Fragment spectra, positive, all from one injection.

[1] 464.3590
446.348[100] C24H48NO6+ (H2O lost),
428.337[83] C24H46NO5+ (2 H2O lost),
326.306[49] C20H40NO2+,
464.358[35] C24H50NO7+ precursor,
284.295[30] C18H38NO+,
314.305[30] C19H40NO2+,
95.086[28] C7H11+,
447.351[27],
308.295[27],
429.341[25],
60.045[23] C2H6NO+,
410.326[21],
97.029[21] C5H5O2+,
271.206[20]
ID: Likely formula C24H49NO7 ([M+H]+, ion C24H50NO7+). Elutes at 4.9 min.

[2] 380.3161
380.316[100] C23H42NO3+ precursor,
59.050[48] C3H7O+,
193.123[12] C12H17O2+,
167.094[7] C9H13NO2+•,
173.154[7] C10H21O2+,
57.070[6] C4H9+,
115.112[6] C7H15O+,
99.044[5] C5H7O2+,
117.091[5] C6H13O2+,
318.280[5] C21H36NO+ (C2H6O2 lost),
155.070[4] C8H11O3+,
133.102[4] C10H13+,
153.091[4] C9H13O2+,
86.097[4] C5H12N+
ID: Tentative composition C23H42NO3+. Elutes at 4.8 min.

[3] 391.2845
309.258[100] C23H33+ (CH6O4 lost),
355.264[59] C24H35O2+ (2 H2O lost),
145.102[51] C11H13+,
149.024[32],
373.274[28] C24H37O3+ (H2O lost),
310.261[25],
337.253[21] C24H33O+ (3 H2O lost),
149.133[18] C11H17+,
356.267[17],
147.117[15] C11H15+,
326.256[14],
215.180[13] C16H23+,
199.149[10] C15H19+,
107.086[10] C8H11+
ID: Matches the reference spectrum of 12-Ketolithocholic acid. Formula C24H38O4, ion [M+H]+, structure CC(CCC(=O)O)C1CCC2C3CCC4CC(O)CCC4(C)C3CC(=O)C12C. (Steroids and steroid derivatives). Elutes at 4.7 min.

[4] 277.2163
277.216[100] C18H29O2+ precursor,
93.070[56] C7H9+,
95.086[52] C7H11+,
135.117[41] C10H15+,
81.070[38] C6H9+,
107.086[34] C8H11+,
67.055[33] C5H7+,
121.101[30] C9H13+,
109.101[28] C8H13+,
119.086[26] C9H11+,
105.070[24] C8H9+,
149.133[23] C11H17+,
71.086[22] C5H11+,
79.055[21] C6H7+
ID: Composition C18H29O2+; not identified further. Elutes at 4.9 min.

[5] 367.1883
180.990[100] C4H6O6P+,
152.995[23] C3H6O5P+,
162.979[19] C4H4O5P+,
237.052[8] C8H14O6P+,
134.985[7] C3H4O4P+,
181.993[5],
255.063[5] C8H16O7P+
ID: Likely formula C16H31O7P ([M+H]+, ion C16H32O7P+). Class: Organic phosphonic acids and derivatives. Elutes at 4.7 min.
Possible structures for C16H31O7P [M+H]+ (probability): CCCCOC(=O)CC(C(=O)O)P(=O)(OCCCC)OCCCC (in silico): 0.07 | CCCCOC(=O)CC(C(=O)OCCCC)P(=O)(OCC)OCC (in silico): 0.05 | something else: 0.88

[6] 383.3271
383.327[100] C22H43N2O3+ precursor,
365.316[17] C22H41N2O2+ (H2O lost),
305.295[16] C20H37N2+ (C2H6O3 lost),
59.050[14] C3H7O+,
347.306[9] C22H39N2O+ (2 H2O lost),
149.060[7] C9H9O2+,
335.306[6] C21H39N2O+ (CH4O2 lost),
139.112[6] C9H15O+,
366.320[5],
291.280[4] C19H35N2+ (C3H8O3 lost),
95.086[4] C7H11+,
81.070[3] C6H9+,
97.065[3] C6H9O+,
109.101[3] C8H13+
ID: Composition C22H43N2O3+; not identified further. Elutes at 4.8 min.

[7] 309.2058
291.196[100] C18H27O3+ (H2O lost),
107.086[67] C8H11+,
95.085[66] C7H11+,
109.101[65] C8H13+,
85.065[64] C5H9O+,
81.070[48] C6H9+,
109.065[48] C7H9O+,
309.205[46] C18H29O4+ precursor,
273.185[46] C18H25O2+ (2 H2O lost),
57.070[45] C4H9+,
67.055[44] C5H7+,
145.102[43] C11H13+,
151.112[41] C10H15O+,
293.211[39]
ID: Tentative composition C18H29O4+. Elutes at 4.9 min.

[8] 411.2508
180.990[100],
411.251[86] C24H36NaO4+ precursor,
237.052[15],
162.979[11],
152.995[9],
255.063[8] C13H12NaO4+,
311.126[7] C17H20NaO4+,
367.188[6] C21H28NaO4+ (C3H8 lost),
293.115[5]
ID: Composition C24H36NaO4+; not identified further. Another ion of the same compound would help confirm this. Elutes at 4.8 min.

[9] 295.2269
81.070[100] C6H9+,
95.086[82] C7H11+,
279.232[69],
109.101[62] C8H13+,
67.055[58] C5H7+,
93.070[53] C7H9+,
71.086[51] C5H11+,
107.086[44] C8H11+,
121.102[44] C9H13+,
277.216[42] C18H29O2+ (H2O lost),
69.070[41] C5H9+,
147.117[38] C11H15+,
135.117[36] C10H15+,
99.081[35] C6H11O+
ID: Composition C18H31O3+; not identified further. Elutes at 4.8 min.

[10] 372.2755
319.227[100] C20H31O3+ (2 H2O + NH3 lost),
301.216[63] C20H29O2+ (H9NO3 lost),
93.070[39] C7H9+,
121.101[36] C9H13+,
95.086[35] C7H11+,
337.237[34],
81.070[32] C6H9+,
291.232[31] C19H31O2+ (CH7NO3 lost),
320.230[29],
135.117[28] C10H15+,
90.977[23],
147.117[20] C11H15+,
355.265[19],
67.055[19] C5H7+
ID: Composition C20H38NO5+; not identified further. Elutes at 4.9 min.

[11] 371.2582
147.117[100] C11H15+,
325.253[74] C23H33O+ (CH2O2 lost),
145.102[45] C11H13+,
371.258[22] C24H35O3+ precursor,
326.256[20],
199.149[14] C15H19+,
307.242[14] C23H31+ (CH2O2 + H2O lost),
353.248[13] C24H33O2+ (H2O lost),
148.121[12],
161.133[11] C12H17+,
107.086[11] C8H11+,
119.086[11] C9H11+,
105.070[10] C8H9+,
159.117[10] C12H15+
ID: Composition C24H35O3+; not identified further. Class: Steroids and steroid derivatives. Elutes at 4.7 min.

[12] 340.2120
287.164[100] C18H23O3+ (2 H2O + NH3 lost),
221.117[93] C13H17O3+,
85.065[62] C5H9O+,
305.175[60] C18H25O4+ (H2O + NH3 lost),
259.169[49] C17H23O2+ (CH7NO3 lost),
57.070[48] C4H9+,
323.186[42] C18H27O5+ (NH3 lost),
288.168[24],
306.179[21],
95.086[20] C7H11+,
81.070[20] C6H9+,
153.091[19] C9H13O2+,
93.070[18] C7H9+,
107.086[18] C8H11+
ID: Likely formula C18H26O5 ([M+NH4]+, ion C18H30NO5+). Elutes at 4.8 min.

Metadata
Organism or sample type: Homo sapiens
MS platform: Q Exactive
Study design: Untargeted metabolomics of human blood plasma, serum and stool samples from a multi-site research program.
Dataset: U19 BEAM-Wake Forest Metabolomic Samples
Keywords: Serum, Plasma, Fecal
